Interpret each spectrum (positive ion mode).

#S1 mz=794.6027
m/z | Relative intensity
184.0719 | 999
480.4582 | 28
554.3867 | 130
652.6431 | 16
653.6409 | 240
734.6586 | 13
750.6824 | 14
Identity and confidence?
Level 3: PC O-38:5 | C46H84NO7P | [M+H]+. Eluted at 21.1 min.

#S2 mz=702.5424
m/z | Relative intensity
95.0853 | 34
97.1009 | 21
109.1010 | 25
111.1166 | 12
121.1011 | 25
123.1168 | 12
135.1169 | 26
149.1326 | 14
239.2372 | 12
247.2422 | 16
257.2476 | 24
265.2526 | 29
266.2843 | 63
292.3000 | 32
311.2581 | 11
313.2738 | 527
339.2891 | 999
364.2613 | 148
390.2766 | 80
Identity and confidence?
The ion is C39H77NO7P+. Likely class: Glycerophospholipids. Eluted at 21.8 min.

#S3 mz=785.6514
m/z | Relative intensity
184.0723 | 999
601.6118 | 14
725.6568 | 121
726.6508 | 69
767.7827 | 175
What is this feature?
Fragments: 726.6508 C44H89NO4P+, 184.0723 C5H15NO4P+. [M+H]+ of SM 40:2;O2, C45H89N2O6P (rule-based lipid annotation). Only the total of carbons and double bonds is known. Eluted at 22.0 min.

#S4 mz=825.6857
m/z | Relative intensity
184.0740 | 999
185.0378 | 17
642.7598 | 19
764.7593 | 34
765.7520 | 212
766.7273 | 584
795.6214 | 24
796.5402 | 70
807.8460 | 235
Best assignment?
Formula only (level 4): ion C48H94N2O6P+; adduct uncertain. Eluted at 22.8 min.

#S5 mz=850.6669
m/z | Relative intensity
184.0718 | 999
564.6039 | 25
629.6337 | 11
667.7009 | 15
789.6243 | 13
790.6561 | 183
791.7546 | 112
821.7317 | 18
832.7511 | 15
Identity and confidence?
Lipid: PC O-42:5 (C50H92NO7P, [M+H]+). Eluted at 23.0 min.

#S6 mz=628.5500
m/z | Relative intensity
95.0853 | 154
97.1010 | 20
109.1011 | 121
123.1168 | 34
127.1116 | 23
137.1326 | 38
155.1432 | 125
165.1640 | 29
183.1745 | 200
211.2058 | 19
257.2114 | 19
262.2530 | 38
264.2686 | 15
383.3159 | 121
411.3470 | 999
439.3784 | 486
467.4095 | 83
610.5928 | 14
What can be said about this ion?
Level 3: TG 34:0 | C37H70O6 | [M+NH4]+. Eluted at 23.5 min.

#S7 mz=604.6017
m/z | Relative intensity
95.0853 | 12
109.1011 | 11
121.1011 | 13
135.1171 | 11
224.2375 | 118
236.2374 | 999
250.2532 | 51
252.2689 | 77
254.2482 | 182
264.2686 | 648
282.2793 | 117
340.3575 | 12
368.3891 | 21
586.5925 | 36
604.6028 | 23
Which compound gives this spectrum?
Cer 40:1;O2, C40H79NO3, [M+H-H2O]+; ceramide by its class-specific fragments. Sum composition; the individual chains are not resolved. Eluted at 24.7 min.

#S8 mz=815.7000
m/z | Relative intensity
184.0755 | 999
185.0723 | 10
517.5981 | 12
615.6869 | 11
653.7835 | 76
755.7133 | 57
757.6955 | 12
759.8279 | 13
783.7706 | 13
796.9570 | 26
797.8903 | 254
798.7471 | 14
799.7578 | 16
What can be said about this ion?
Likely formula C47H95N2O6P ([M+H]+, ion C47H96N2O6P+). Likely class: Sphingolipids. Eluted at 24.8 min.

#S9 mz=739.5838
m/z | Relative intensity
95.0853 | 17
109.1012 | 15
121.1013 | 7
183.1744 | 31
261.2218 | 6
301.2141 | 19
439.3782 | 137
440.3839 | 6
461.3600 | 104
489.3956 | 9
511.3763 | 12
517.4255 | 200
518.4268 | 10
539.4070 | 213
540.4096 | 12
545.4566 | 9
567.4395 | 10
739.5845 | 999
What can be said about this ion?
Assigned ions: 539.4070 C33H56NaO4+, 517.4255 C33H57O4+, 461.3600 C27H50NaO4+, 439.3782 C27H51O4+, 301.2141 C18H30NaO2+, 183.1744 C12H23O+. Likely formula C45H80O6 ([M+Na]+, ion C45H80NaO6+). Likely class: Glycerolipids. Eluted at 24.8 min.

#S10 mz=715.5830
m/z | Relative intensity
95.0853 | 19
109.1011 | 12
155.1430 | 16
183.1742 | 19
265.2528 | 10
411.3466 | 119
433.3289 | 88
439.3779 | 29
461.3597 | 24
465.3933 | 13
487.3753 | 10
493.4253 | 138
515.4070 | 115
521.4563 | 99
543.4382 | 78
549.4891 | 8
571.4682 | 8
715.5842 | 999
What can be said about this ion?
Likely formula C43H80O6 ([M+Na]+, ion C43H80NaO6+). Likely class: Glycerolipids. Eluted at 25.3 min.

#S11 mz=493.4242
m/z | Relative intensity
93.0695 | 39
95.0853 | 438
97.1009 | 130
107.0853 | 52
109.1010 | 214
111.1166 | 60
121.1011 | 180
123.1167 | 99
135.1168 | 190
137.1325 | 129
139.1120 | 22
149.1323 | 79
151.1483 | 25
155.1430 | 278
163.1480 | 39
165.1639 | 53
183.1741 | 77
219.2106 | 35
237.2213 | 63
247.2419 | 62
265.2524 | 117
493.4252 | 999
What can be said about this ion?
The ion is C31H57O4+. Likely class: Glycerolipids. Eluted at 25.3 min.

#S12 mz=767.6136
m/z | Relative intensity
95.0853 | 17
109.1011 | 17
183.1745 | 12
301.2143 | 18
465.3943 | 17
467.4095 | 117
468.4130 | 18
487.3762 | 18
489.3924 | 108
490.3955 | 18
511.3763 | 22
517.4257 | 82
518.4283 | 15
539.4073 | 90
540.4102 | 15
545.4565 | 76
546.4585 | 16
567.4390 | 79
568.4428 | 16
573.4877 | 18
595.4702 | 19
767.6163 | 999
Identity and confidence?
Likely formula C47H84O6 ([M+Na]+, ion C47H84NaO6+). Likely class: Glycerolipids. Eluted at 25.6 min.

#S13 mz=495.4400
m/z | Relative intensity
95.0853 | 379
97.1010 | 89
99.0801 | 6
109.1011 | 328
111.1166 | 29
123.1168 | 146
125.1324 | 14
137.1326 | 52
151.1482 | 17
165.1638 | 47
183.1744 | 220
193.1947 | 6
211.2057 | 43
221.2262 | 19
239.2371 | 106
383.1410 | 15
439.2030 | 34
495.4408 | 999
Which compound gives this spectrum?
Peaks explained: 183.1744 C12H23O+, 123.1168 C9H15+, 109.1011 C8H13+, 95.0853 C7H11+. The ion is C31H59O4+. Likely class: Glycerolipids. Eluted at 25.9 min.

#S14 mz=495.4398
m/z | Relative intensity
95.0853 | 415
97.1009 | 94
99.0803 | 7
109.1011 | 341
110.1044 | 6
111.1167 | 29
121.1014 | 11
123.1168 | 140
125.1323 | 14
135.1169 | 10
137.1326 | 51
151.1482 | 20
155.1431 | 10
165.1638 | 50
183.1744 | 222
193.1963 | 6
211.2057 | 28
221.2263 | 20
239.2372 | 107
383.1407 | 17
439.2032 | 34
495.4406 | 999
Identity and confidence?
Fragment formulas: 183.1744 C12H23O+, 123.1168 C9H15+, 109.1011 C8H13+, 95.0853 C7H11+. The ion is C31H59O4+. Likely class: Glycerolipids. Eluted at 26.6 min.

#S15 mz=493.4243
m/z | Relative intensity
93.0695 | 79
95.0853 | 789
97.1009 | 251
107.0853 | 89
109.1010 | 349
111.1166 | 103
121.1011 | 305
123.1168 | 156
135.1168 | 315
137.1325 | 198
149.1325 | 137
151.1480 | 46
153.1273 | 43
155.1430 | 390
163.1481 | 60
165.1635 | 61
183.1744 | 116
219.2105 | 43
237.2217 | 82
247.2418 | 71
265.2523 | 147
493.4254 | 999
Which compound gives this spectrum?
Fragment formulas: 155.1430 C10H19O+, 135.1168 C10H15+, 109.1010 C8H13+, 95.0853 C7H11+. The ion is C31H57O4+. Likely class: Glycerolipids. Eluted at 26.7 min.

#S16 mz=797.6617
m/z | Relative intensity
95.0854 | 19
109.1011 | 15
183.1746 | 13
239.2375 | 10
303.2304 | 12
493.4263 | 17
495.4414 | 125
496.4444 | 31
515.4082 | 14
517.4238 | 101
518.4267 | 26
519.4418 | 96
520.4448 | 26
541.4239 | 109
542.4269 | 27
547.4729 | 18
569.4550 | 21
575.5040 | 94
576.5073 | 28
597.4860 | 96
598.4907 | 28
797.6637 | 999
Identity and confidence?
Likely formula C49H90O6 ([M+Na]+, ion C49H90NaO6+). Likely class: Glycerolipids. Eluted at 26.7 min.

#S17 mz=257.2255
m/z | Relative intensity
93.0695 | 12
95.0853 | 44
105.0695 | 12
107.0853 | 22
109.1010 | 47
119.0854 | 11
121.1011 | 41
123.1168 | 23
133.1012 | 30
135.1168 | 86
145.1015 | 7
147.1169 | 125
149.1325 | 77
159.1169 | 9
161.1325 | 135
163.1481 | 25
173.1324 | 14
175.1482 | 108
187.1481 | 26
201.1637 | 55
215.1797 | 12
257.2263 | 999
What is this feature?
Fragments: 175.1482 C13H19+, 161.1325 C12H17+, 147.1169 C11H15+. The ion is C19H29+. Likely class: Steroids and steroid derivatives. Eluted at 28.6 min.
Structure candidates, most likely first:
Androstane-3,17-diol, CC12CCC3C(CCC4CC(O)CCC43C)C1CCC2O as [M+H-2H2O]+: 17%
CC12CCCC1C1CC=C3CC(O)CCC3(C)C1CC2 as [M+H-H2O]+: 9%
CC12CCCC=C1CCC1C2CCC2(C)C(O)CCC12 as [M+H-H2O]+: 9%
not listed: 65%

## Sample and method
Species: Homo sapiens
MS platform: LTQ Velos ETD
Material: blood plasma
Method: LC-MS/MS lipidomics, positive mode
Data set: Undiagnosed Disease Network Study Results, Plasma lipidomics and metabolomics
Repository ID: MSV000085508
